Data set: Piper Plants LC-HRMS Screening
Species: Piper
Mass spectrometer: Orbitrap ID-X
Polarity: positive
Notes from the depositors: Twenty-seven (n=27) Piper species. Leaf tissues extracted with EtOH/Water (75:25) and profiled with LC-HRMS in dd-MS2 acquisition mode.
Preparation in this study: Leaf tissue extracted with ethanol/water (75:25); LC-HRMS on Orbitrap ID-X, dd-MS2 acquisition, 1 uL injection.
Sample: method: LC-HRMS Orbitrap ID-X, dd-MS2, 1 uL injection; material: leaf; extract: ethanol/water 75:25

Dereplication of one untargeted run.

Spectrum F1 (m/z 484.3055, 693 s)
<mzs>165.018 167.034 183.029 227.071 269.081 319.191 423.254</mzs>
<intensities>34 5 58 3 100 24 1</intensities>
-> Best formula C29H41NO5 as [M+H]+; not identified further.
Fragment ions: 319.191 C19H27O4+; 269.081 C16H13O4+; 183.029 C8H7O5+; 167.034 C8H7O4+; 165.018 C8H5O4+

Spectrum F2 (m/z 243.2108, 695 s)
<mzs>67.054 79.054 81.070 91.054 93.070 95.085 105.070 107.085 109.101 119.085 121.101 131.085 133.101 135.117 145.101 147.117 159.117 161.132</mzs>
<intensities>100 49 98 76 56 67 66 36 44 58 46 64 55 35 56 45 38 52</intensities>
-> Composition C18H27+; not identified further.
Fragment ions: 161.132 C12H17+ (loss of C6H10); 159.117 C12H15+ (loss of C6H12); 147.117 C11H15+ (loss of C7H12); 145.101 C11H13+ (loss of C7H14); 135.117 C10H15+; 133.101 C10H13+; 131.085 C10H11+; 121.101 C9H13+; 119.085 C9H11+; 109.101 C8H13+; 107.085 C8H11+; 105.070 C8H9+; 95.085 C7H11+; 93.070 C7H9+; 91.054 C7H7+; 81.070 C6H9+; 79.054 C6H7+; 67.054 C5H7+

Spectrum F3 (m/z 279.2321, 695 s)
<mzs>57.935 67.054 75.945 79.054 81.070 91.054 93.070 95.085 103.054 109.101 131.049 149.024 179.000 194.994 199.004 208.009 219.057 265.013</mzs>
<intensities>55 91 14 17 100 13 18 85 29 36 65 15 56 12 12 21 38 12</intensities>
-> Composition C18H31O2+; not identified further.
Fragment ions: 109.101 C8H13+; 103.054 C8H7+; 95.085 C7H11+; 93.070 C7H9+; 91.054 C7H7+; 81.070 C6H9+; 79.054 C6H7+; 67.054 C5H7+

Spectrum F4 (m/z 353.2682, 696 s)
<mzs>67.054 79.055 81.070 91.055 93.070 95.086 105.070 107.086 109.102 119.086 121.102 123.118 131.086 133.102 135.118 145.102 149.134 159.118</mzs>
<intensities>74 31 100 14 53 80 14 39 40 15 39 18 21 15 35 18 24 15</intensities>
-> Composition C21H37O4+; not identified further. Another ion of the same compound would help confirm this.
Fragment ions: 123.118 C9H15+; 121.102 C9H13+; 119.086 C9H11+; 109.102 C8H13+; 107.086 C8H11+; 105.070 C8H9+; 95.086 C7H11+; 93.070 C7H9+; 91.055 C7H7+; 81.070 C6H9+; 79.055 C6H7+; 67.054 C5H7+

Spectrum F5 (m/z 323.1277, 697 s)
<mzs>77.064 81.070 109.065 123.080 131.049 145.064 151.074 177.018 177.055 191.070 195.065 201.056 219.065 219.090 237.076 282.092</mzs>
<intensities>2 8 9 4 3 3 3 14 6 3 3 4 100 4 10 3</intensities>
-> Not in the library, but it fragments like 1-(5,7-dihydroxy-2,2,6-trimethylchromen-8-yl)-3-phenylprop-2-en-1-one (Cc1c(O)c2c(c(C(=O)C=Cc3ccccc3)c1O)OC(C)(C)C=C2) offset by -14.0157 = -CH2. Likely C20H18O4, observed as [M+H]+. Probably one CH2 fewer (demethylated form or lower homolog); the site is not known. Treat the relationship as a lead only.
Fragment ions: 219.065 C12H11O4+; 195.065 C10H11O4+; 191.070 C11H11O3+; 177.055 C10H9O3+; 177.018 C9H5O4+; 151.074 C9H11O2+; 145.064 C10H9O+; 131.049 C9H7O+; 123.080 C8H11O+; 109.065 C7H9O+; 81.070 C6H9+

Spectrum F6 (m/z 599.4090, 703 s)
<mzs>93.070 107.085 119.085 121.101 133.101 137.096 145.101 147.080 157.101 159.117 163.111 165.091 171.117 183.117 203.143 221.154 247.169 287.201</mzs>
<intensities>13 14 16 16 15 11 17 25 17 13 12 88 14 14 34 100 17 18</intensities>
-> Best ion formula, uncertain: C40H55O4+.
Fragment ions: 287.201 C19H27O2+; 247.169 C16H23O2+; 221.154 C14H21O2+; 203.143 C14H19O+; 183.117 C14H15+; 171.117 C13H15+; 165.091 C10H13O2+; 163.111 C11H15O+; 159.117 C12H15+; 157.101 C12H13+; 147.080 C10H11O+; 145.101 C11H13+; 137.096 C9H13O+; 133.101 C10H13+; 121.101 C9H13+; 119.085 C9H11+; 107.085 C8H11+; 93.070 C7H9+

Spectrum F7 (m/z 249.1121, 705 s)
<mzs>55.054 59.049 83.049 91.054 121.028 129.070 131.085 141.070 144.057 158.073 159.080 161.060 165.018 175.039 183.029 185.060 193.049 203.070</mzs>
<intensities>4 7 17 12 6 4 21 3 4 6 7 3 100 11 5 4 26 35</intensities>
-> Composition C14H17O4+; not identified further.
Fragment ions: 203.070 C12H11O3+ (loss of C2H6O); 193.049 C10H9O4+ (loss of C4H8); 175.039 C10H7O3+ (loss of C4H10O); 165.018 C8H5O4+ (loss of C6H12); 159.080 C11H11O+ (loss of C3H6O3); 131.085 C10H11+; 121.028 C7H5O2+; 91.054 C7H7+; 83.049 C5H7O+; 59.049 C3H7O+; 55.054 C4H7+

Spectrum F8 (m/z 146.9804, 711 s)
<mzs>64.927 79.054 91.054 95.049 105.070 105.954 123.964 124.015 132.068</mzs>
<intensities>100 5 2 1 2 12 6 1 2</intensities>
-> Not annotated.

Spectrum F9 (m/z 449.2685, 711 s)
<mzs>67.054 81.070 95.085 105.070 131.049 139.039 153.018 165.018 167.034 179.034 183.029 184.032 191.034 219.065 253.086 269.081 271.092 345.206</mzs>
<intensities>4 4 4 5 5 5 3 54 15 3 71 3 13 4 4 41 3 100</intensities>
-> Composition C29H37O4+; not identified further.
Fragment ions: 345.206 C21H29O4+; 269.081 C16H13O4+; 219.065 C12H11O4+; 191.034 C10H7O4+; 167.034 C8H7O4+; 165.018 C8H5O4+; 139.039 C7H7O3+; 131.049 C9H7O+; 105.070 C8H9+; 95.085 C7H11+

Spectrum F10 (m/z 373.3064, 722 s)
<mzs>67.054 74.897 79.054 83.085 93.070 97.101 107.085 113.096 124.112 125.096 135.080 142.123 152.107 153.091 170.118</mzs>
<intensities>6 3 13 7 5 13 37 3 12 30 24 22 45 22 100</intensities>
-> Level 4: C20H40N2O4 | [M+H]+.
Fragment ions: 170.118 C9H16NO2+; 153.091 C9H13O2+; 152.107 C9H14NO+; 142.123 C8H16NO+; 135.080 C9H11O+; 125.096 C8H13O+; 124.112 C8H14N+; 107.085 C8H11+; 97.101 C7H13+; 93.070 C7H9+; 83.085 C6H11+; 79.054 C6H7+; 67.054 C5H7+

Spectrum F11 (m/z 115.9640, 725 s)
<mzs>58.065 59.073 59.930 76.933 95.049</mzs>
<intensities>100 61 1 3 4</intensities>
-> Unknown.

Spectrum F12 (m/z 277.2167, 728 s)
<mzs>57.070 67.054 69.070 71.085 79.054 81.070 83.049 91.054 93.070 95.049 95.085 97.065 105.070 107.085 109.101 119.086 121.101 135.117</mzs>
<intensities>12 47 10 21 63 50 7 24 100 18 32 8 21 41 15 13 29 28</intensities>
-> Composition C18H29O2+; not identified further.
Fragment ions: 135.117 C10H15+; 121.101 C9H13+; 119.086 C9H11+; 109.101 C8H13+; 107.085 C8H11+; 105.070 C8H9+; 97.065 C6H9O+; 95.085 C7H11+; 95.049 C6H7O+; 93.070 C7H9+; 91.054 C7H7+; 83.049 C5H7O+; 81.070 C6H9+; 79.054 C6H7+; 71.085 C5H11+; 69.070 C5H9+; 67.054 C5H7+; 57.070 C4H9+

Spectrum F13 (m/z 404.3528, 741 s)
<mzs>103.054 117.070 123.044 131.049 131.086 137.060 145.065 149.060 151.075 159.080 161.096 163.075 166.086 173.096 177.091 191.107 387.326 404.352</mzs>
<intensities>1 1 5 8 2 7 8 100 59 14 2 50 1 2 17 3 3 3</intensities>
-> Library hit: C(CCCCCCCCCC)CCCCCCCNC(C(=O)O)c1ccccc1; C26H45NO2; [M+H]+. Branching and double-bond position are not determined by this spectrum.
Fragment ions: 404.352 precursor; 387.326 C26H43O2+ (loss of NH3); 191.107 C12H15O2+; 177.091 C11H13O2+; 173.096 C12H13O+; 166.086 C9H12NO2+; 163.075 C10H11O2+; 161.096 C11H13O+; 159.080 C11H11O+; 151.075 C9H11O2+; 149.060 C9H9O2+; 145.065 C10H9O+; 137.060 C8H9O2+; 131.086 C10H11+; 131.049 C9H7O+; 123.044 C7H7O2+; 117.070 C9H9+

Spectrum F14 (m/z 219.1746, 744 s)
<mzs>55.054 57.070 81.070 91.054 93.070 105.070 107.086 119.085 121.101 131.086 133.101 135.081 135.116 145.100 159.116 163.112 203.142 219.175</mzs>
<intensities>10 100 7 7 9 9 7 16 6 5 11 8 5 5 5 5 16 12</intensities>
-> Composition C15H23O+; not identified further.
Fragment ions: 219.175 precursor; 203.142 C14H19O+ (loss of CH4); 163.112 C11H15O+ (loss of C4H8); 159.116 C12H15+ (loss of C3H8O); 135.116 C10H15+ (loss of C5H8O); 135.081 C9H11O+ (loss of C6H12); 133.101 C10H13+ (loss of C5H10O); 131.086 C10H11+ (loss of C5H12O); 121.101 C9H13+ (loss of C6H10O); 119.085 C9H11+; 107.086 C8H11+; 105.070 C8H9+; 93.070 C7H9+; 91.054 C7H7+; 81.070 C6H9+; 57.070 C4H9+; 55.054 C4H7+

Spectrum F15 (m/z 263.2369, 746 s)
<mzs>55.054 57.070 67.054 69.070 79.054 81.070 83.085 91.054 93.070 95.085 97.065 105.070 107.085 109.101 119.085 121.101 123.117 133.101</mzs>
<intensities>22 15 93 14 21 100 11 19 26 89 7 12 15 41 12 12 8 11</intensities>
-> Composition C18H31O+; not identified further. Class: Fatty Acyls.
Fragment ions: 133.101 C10H13+; 123.117 C9H15+; 121.101 C9H13+; 119.085 C9H11+; 109.101 C8H13+; 107.085 C8H11+; 105.070 C8H9+; 97.065 C6H9O+; 95.085 C7H11+; 93.070 C7H9+; 91.054 C7H7+; 83.085 C6H11+; 81.070 C6H9+; 79.054 C6H7+; 69.070 C5H9+; 67.054 C5H7+; 57.070 C4H9+; 55.054 C4H7+

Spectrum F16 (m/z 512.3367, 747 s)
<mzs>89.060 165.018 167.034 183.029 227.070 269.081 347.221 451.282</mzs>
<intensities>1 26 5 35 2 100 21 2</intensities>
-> Best ion formula, uncertain: C31H46NO5+.
Fragment ions: 347.221 C21H31O4+; 269.081 C16H13O4+; 183.029 C8H7O5+; 167.034 C8H7O4+; 165.018 C8H5O4+

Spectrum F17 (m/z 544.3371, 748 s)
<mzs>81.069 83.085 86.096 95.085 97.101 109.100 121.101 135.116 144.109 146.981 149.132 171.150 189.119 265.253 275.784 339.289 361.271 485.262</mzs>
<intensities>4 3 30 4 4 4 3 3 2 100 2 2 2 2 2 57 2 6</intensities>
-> Ion C26H52NNaO7P+, likely [M+Na]+ of C26H52NO7P; structure open. Class: Glycerophospholipids.
Fragment ions: 485.262 C23H43NaO7P+ (loss of C3H9N); 339.289 C21H39O3+; 146.981 C2H5NaO4P+; 109.100 C8H13+; 86.096 C5H12N+; 81.069 C6H9+

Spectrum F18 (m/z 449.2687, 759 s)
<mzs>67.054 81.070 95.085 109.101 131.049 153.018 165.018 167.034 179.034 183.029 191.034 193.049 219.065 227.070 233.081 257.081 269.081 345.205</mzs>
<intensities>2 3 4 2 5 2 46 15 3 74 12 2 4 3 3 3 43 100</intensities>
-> Composition C29H37O4+; not identified further.
Fragment ions: 345.205 C21H29O4+; 269.081 C16H13O4+; 191.034 C10H7O4+; 167.034 C8H7O4+; 165.018 C8H5O4+; 131.049 C9H7O+; 95.085 C7H11+

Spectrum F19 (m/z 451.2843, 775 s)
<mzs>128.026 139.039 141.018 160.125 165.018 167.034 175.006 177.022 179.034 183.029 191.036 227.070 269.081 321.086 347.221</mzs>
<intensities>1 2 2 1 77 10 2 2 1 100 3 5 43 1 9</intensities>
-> Unassigned.

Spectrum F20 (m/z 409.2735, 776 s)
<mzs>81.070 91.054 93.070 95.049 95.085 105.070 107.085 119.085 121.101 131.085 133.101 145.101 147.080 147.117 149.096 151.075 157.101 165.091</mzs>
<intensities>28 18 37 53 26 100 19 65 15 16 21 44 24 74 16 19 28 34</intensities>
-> Ion C27H37O3+, likely [M+H]+ of C27H36O3; structure open.
Ranked candidates for C27H36O3 [M+H]+: 23% Apo-10'-violaxanthal, CC(C=CC=O)=CC=CC=C(C)C=CC=C(C)C=CC12OC1(C)CC(O)CC2(C)C; 5% CC(C=CC=O)=CC=CC=C(C)C=CC=C(C)C1C=C2C(C)(C)CC(O)CC2(C)O1 (in silico); 3% CC(=O)CCCC(C)(C)C(=O)C=CC(C)=CC=CC(C)=CC=CC=C(C)C=CC=O; 69% not listed
Fragment ions: 165.091 C10H13O2+; 157.101 C12H13+; 151.075 C9H11O2+; 149.096 C10H13O+; 147.117 C11H15+; 147.080 C10H11O+; 145.101 C11H13+; 133.101 C10H13+; 131.085 C10H11+; 121.101 C9H13+; 119.085 C9H11+; 107.085 C8H11+; 105.070 C8H9+; 95.085 C7H11+; 95.049 C6H7O+; 93.070 C7H9+; 91.054 C7H7+; 81.070 C6H9+

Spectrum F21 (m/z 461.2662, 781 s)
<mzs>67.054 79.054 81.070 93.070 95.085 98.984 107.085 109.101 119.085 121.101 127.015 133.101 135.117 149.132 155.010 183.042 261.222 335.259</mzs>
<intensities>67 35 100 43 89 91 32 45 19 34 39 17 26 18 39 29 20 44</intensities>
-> Ion C23H42O7P+, likely [M+H]+ of C23H41O7P; structure open. Class: Glycerophospholipids.
Ranked candidates for C23H41O7P [M+H]+: 43% CCC=CCC=CCC=CCCCCCCCC(=O)OCC(O)COP(=O)(O)OCC; 4% CCC=CCC=CCC=CCCCCCCCC(=O)OC(CO)COP(=O)(O)OCC (in silico); 53% not listed
Fragment ions: 335.259 C21H35O3+; 261.222 C18H29O+; 183.042 C5H12O5P+; 155.010 C3H8O5P+; 149.132 C11H17+; 135.117 C10H15+; 133.101 C10H13+; 127.015 C2H8O4P+; 121.101 C9H13+; 119.085 C9H11+; 109.101 C8H13+; 107.085 C8H11+; 98.984 H4O4P+; 95.085 C7H11+; 93.070 C7H9+; 81.070 C6H9+; 79.054 C6H7+; 67.054 C5H7+

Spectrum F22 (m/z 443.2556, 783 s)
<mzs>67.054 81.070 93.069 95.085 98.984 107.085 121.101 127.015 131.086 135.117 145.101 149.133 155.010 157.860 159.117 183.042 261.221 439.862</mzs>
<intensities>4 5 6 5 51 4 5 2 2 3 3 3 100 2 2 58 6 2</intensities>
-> Composition C23H40O6P+; not identified further. Another ion of the same compound would help confirm this.
Fragment ions: 261.221 C18H29O+; 183.042 C5H12O5P+; 155.010 C3H8O5P+; 121.101 C9H13+; 98.984 H4O4P+; 95.085 C7H11+; 93.069 C7H9+; 81.070 C6H9+; 67.054 C5H7+

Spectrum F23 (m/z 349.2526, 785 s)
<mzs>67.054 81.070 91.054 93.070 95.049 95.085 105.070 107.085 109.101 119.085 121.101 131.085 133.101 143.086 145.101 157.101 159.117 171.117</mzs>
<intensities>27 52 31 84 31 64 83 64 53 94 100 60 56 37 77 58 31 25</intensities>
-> Composition C25H33O+; not identified further.
Ranked candidates: 9% CC(C=O)=CC=CC=C(C)C=CC=C(C)C=CC1C(C)=CC(O)CC1(C)C as [M+H-H2O]+; 4% CC(C=O)=CC=CC=C(C)C=CC=C(C)C=CC1C(C)=CC=CC1(C)C as [M+H]+ (in silico); 3% CC(C)=CC=CC(C)=CC=CC(C)=CC=CC=C(C)C=CC=C(C)C=O as [M+H]+ (in silico); 84% not listed
Fragment ions: 171.117 C13H15+; 159.117 C12H15+; 157.101 C12H13+; 145.101 C11H13+; 143.086 C11H11+; 133.101 C10H13+; 131.085 C10H11+; 121.101 C9H13+; 119.085 C9H11+; 109.101 C8H13+; 107.085 C8H11+; 105.070 C8H9+; 95.085 C7H11+; 95.049 C6H7O+; 93.070 C7H9+; 91.054 C7H7+; 81.070 C6H9+; 67.054 C5H7+

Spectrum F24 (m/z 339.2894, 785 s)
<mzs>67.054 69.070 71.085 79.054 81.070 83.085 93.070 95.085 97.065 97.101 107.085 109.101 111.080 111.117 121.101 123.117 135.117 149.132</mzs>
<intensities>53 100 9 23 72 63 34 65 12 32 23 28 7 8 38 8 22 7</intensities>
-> Composition C21H39O3+; not identified further. Class: Glycerolipids.
Fragment ions: 149.132 C11H17+; 135.117 C10H15+; 123.117 C9H15+; 121.101 C9H13+; 111.117 C8H15+; 111.080 C7H11O+; 109.101 C8H13+; 107.085 C8H11+; 97.101 C7H13+; 97.065 C6H9O+; 95.085 C7H11+; 93.070 C7H9+; 83.085 C6H11+; 81.070 C6H9+; 79.054 C6H7+; 71.085 C5H11+; 69.070 C5H9+; 67.054 C5H7+

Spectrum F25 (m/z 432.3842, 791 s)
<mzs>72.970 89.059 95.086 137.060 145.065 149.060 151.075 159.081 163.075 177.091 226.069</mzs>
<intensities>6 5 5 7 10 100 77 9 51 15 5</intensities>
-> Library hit: CCCCCCCCCCCCCCCCCCCCNC(C(=O)O)c1ccccc1; C28H49NO2; [M+H]+. Chain isomers are possible.
Fragment ions: 177.091 C11H13O2+; 163.075 C10H11O2+; 159.081 C11H11O+; 151.075 C9H11O2+; 149.060 C9H9O2+; 145.065 C10H9O+; 137.060 C8H9O2+; 95.086 C7H11+

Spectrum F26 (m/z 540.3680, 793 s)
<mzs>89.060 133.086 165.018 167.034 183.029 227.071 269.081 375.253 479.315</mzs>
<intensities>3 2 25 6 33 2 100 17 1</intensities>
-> Level 4: C33H50NO5+.
Fragment ions: 375.253 C23H35O4+; 269.081 C16H13O4+; 183.029 C8H7O5+; 167.034 C8H7O4+; 165.018 C8H5O4+

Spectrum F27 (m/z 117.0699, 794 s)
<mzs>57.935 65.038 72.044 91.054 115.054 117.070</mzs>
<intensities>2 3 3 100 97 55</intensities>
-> Composition C9H9+; not identified further.
Fragment ions: 117.070 precursor; 91.054 C7H7+ (loss of C2H2)

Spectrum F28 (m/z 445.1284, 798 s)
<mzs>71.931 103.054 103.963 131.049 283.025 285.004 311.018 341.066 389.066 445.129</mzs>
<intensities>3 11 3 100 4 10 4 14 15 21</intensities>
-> Unassigned.

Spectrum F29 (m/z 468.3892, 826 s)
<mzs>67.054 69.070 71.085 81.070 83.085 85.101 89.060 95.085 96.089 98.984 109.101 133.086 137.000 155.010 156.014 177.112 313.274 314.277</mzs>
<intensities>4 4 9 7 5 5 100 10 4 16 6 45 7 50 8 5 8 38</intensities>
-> Ion C24H54NO7+, likely [M+NH4]+ of C24H50O7; structure open. Class: Organooxygen compounds.
Ranked candidates for C24H50O7 [M+NH4]+: 46% Hexaethylene glycol monododecyl ether, CCCCCCCCCCCCOCCOCCOCCOCCOCCOCCO; 54% not listed
Fragment ions: 109.101 C8H13+; 95.085 C7H11+; 85.101 C6H13+; 83.085 C6H11+; 81.070 C6H9+; 71.085 C5H11+; 69.070 C5H9+; 67.054 C5H7+
